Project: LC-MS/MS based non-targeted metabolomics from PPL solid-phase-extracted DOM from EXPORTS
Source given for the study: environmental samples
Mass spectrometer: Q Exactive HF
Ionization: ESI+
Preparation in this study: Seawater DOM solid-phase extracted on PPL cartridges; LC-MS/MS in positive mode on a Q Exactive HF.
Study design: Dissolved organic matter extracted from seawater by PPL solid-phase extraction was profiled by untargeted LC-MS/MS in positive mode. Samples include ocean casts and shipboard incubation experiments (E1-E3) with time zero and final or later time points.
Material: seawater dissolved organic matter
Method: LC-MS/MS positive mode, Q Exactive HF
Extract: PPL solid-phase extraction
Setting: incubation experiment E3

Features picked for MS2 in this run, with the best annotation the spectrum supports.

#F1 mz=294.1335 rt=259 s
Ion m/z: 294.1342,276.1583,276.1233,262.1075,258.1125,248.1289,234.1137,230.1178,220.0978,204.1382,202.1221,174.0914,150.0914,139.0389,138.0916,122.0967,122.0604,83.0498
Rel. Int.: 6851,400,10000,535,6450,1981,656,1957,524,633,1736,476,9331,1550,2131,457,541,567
ion: C15H20NO5+ (precursor),-,C15H18NO4+ (H2O lost),C14H16NO4+ (CH4O lost),C15H16NO3+ (2 H2O lost),C14H18NO3+ (CH2O2 lost),C13H16NO3+ (C2H4O2 lost),C14H16NO2+ (CH2O2 + H2O lost),C12H14NO3+ (C3H6O2 lost),C13H18NO+ (C2H2O4 lost),-,C11H12NO+,C9H12NO+,C7H7O3+,C8H12NO+,C8H12N+,C7H8NO+,C5H7O+
What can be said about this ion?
Likely formula C15H19NO5 ([M+H]+, ion C15H20NO5+).

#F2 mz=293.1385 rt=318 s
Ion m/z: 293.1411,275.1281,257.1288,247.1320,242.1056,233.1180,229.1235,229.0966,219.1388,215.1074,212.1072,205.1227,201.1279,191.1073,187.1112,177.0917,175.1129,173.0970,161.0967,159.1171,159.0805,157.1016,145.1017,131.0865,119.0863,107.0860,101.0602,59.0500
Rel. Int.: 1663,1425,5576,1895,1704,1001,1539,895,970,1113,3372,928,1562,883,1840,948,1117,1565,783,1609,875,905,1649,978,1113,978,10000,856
ion: C16H21O5+ (precursor),C16H19O4+ (H2O lost),-,-,-,C14H17O3+ (C2H4O2 lost),C15H17O2+ (CH2O2 + H2O lost),-,C14H19O2+ (C2H2O3 lost),C14H15O2+ (C2H6O3 lost),-,C13H17O2+ (C3H4O3 lost),C14H17O+ (C2H4O4 lost),C12H15O2+,-,C11H13O2+,C12H15O+,C12H13O+,C11H13O+,C12H15+,C11H11O+,C12H13+,C11H13+,C10H11+,C9H11+,C8H11+,C5H9O2+,C3H7O+
What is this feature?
Composition C16H21O5+; not identified further.

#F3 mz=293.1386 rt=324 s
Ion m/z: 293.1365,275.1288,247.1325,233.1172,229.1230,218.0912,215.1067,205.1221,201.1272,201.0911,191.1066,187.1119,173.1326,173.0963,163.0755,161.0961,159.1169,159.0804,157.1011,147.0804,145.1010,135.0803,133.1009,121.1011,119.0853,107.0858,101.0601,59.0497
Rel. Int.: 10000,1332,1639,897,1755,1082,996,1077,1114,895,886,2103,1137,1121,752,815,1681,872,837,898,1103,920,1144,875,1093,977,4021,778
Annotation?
No confident match or formula.
